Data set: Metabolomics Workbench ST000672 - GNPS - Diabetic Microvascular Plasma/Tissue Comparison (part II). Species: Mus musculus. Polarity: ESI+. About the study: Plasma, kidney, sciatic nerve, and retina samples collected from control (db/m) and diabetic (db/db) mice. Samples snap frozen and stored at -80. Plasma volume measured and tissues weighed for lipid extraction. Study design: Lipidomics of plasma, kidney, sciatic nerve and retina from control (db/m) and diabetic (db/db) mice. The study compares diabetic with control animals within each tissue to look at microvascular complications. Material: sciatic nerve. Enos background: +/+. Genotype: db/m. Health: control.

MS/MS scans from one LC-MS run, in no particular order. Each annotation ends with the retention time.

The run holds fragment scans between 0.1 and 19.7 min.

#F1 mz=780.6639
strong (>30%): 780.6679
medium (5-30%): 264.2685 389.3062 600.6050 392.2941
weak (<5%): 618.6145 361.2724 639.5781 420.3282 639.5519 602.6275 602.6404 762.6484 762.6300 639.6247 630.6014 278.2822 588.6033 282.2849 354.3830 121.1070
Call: Fragment formulas: 602.6275 C41H80NO+, 420.3282 C29H42NO+, 392.2941 C27H38NO+, 389.3062 C25H41O3+, 264.2685 C18H34N+. Likely formula C47H91NO8 ([M+H-H2O]+, ion C47H90NO7+). tR 8.0 min.

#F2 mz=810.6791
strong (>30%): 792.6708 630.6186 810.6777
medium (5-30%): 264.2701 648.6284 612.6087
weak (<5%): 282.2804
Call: Fragment formulas: 792.6708 C48H90NO7+, 630.6186 C42H80NO2+, 264.2701 C18H34N+. [M+H]+ of C48H91NO8. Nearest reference: HexCer 18:1;O2/24:1; the fit is partial. Double-bond positions are not determined. Belongs to hexosylceramide. tR 7.7 min.

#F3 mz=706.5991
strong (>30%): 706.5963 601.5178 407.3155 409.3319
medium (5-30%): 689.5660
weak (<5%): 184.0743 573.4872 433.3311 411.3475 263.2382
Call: Fragments: 601.5178 C39H69O4+, 409.3319 C25H45O4+, 407.3155 C25H43O4+. Likely formula C43H76O6 ([M+NH4]+, ion C43H80NO6+). Class: Glycerolipids. tR 8.6 min.

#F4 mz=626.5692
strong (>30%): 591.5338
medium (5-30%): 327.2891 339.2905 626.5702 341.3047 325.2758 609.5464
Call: Peaks explained: 591.5338 C38H71O4+, 327.2891 C20H39O3+. diacylglycerol; DG 35:1; C38H72O5; [M+NH4]+. tR 8.2 min.

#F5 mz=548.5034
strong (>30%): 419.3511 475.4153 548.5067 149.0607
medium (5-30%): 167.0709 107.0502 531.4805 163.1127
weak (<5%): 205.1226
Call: Fragments: 475.4153 C31H55O3+, 419.3511 C27H47O3+, 149.0607 C9H9O2+. Composition C35H66NO3+; not identified further. Class: Fatty Acyls. tR 8.2 min.

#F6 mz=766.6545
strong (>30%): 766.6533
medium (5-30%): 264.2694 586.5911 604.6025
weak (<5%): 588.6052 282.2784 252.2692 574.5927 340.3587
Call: Fragment formulas: 604.6025 C40H78NO2+, 586.5911 C40H76NO+, 264.2694 C18H34N+. Composition C46H88NO7+; not identified further. tR 7.8 min.

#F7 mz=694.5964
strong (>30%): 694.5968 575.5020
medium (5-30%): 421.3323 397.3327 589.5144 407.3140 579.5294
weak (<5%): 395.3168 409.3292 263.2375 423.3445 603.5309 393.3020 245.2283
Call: Fragments: 575.5020 C37H67O4+, 421.3323 C26H45O4+, 397.3327 C24H45O4+, 395.3168 C24H43O4+, 393.3020 C24H41O4+, 263.2375 C18H31O+. Likely formula C42H76O6 ([M+NH4]+, ion C42H80NO6+). Class: Glycerolipids. tR 8.7 min.

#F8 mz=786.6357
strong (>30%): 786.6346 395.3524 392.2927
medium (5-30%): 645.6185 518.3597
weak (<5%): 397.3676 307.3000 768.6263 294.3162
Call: Main product ions: 645.6185 C43H81O3+, 518.3597 C27H53NO6P+, 395.3524 C25H47O3+, 392.2927 C20H43NO4P+. Likely formula C45H88NO7P ([M+H]+, ion C45H89NO7P+). Class: Glycerophospholipids. tR 8.7 min.

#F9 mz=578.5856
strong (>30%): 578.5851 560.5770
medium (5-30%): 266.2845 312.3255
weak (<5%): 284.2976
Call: Fragments: 560.5770 C38H74NO+, 312.3255 C20H42NO+, 266.2845 C18H36N+. Composition C38H76NO2+; not identified further. tR 8.1 min.

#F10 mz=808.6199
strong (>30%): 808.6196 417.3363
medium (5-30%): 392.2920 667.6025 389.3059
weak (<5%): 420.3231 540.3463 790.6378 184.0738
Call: Fragments: 667.6025 C45H79O3+, 540.3463 C29H51NO6P+, 420.3231 C22H47NO4P+, 417.3363 C27H45O3+, 392.2920 C20H43NO4P+, 389.3059 C25H41O3+. Likely formula C47H86NO7P ([M+H]+, ion C47H87NO7P+). Class: Glycerophospholipids. tR 8.1 min.

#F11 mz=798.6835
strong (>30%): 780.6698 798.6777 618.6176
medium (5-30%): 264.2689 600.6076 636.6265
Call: Main product ions: 780.6698 C47H90NO7+, 618.6176 C41H80NO2+. C47H92NO8+ fits the precursor and fragments; [M+H]+ of C47H91NO8. Structure not assigned. tR 8.0 min.

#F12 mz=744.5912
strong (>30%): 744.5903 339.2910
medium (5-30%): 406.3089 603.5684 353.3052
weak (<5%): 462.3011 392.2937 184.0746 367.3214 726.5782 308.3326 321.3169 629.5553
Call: Main product ions: 406.3089 C21H45NO4P+, 339.2910 C21H39O3+. Composition C42H83NO7P+; not identified further. Class: Glycerophospholipids. tR 8.0 min.

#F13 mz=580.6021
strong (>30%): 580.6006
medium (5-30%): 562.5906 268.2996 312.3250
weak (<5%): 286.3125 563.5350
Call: Assigned ions: 562.5906 C38H76NO+, 312.3250 C20H42NO+, 286.3125 C18H40NO+, 268.2996 C18H38N+. Likely formula C38H77NO2 ([M+H]+, ion C38H78NO2+). tR 8.5 min.
Structure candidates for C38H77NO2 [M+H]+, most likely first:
N-[(2S,3R)-3-hydroxyoctadecan-2-yl]icosanamide, CCCCCCCCCCCCCCCCCCCC(=O)NC(C)C(O)CCCCCCCCCCCCCCC (0.29)
N-(1-hydroxyoctadecan-2-yl)icosanamide, CCCCCCCCCCCCCCCCCCCC(=O)NC(CO)CCCCCCCCCCCCCCCC (0.10)
none of these (0.61)

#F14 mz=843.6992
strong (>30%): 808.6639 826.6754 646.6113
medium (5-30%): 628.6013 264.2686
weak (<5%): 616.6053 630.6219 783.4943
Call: Peaks explained: 826.6754 C48H92NO9+, 808.6639 C48H90NO8+. Lipid HexCer 42:2;O3 (C48H91NO9, [M+NH4]+); chains and positions are not fixed. tR 7.7 min.

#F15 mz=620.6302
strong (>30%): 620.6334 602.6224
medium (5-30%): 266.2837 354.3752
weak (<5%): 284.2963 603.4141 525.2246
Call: Main product ions: 602.6224 C41H80NO+, 354.3752 C23H48NO+, 266.2837 C18H36N+. Composition C41H82NO2+; not identified further. Class: Sphingolipids. tR 8.8 min.

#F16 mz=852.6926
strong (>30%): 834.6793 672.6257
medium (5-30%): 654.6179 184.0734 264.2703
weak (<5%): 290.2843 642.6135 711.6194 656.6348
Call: Main product ions: 834.6793 C50H92NO8+, 654.6179 C44H80NO2+, 290.2843 C20H36N+, 264.2703 C18H34N+. Likely formula C50H93NO9 ([M+H]+, ion C50H94NO9+). Class: Sphingolipids. tR 7.8 min.

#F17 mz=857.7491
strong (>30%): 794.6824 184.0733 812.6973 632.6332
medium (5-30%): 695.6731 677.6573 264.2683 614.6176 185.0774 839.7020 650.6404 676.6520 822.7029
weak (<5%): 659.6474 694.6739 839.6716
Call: SM 45:1;O2, C50H101N2O6P, [M+H]+; sphingomyelin by its class-specific fragments. Only the total of carbons and double bonds is known. tR 8.3 min.

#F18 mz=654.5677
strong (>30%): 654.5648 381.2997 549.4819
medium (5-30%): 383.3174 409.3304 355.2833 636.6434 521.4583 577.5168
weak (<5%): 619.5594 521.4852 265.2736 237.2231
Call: Fragments: 383.3174 C23H43O4+, 381.2997 C23H41O4+. Level 3: TG 36:1 | C39H72O6 | [M+NH4]+. Sum composition; the individual chains are not resolved. tR 8.3 min.

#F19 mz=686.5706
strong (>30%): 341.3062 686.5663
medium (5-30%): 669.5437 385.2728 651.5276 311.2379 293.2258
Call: Lipid DG 18:0_22:6 (C43H72O5, [M+NH4]+), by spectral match. (diacylglycerol). tR 7.9 min.

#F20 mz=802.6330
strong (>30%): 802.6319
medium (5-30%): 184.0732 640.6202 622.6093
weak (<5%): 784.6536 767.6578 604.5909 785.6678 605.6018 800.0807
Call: PC 37:1, C45H88NO8P, [M+H]+; phosphatidylcholine by its class-specific fragments. tR 7.8 min.

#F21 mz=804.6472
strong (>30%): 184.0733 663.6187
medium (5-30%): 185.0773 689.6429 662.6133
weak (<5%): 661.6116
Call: Assigned ions: 661.6116 C43H81O4+, 184.0733 C5H15NO4P+. [M+H]+ of PC 37:0, C45H90NO8P (rule-based lipid annotation). tR 8.3 min.
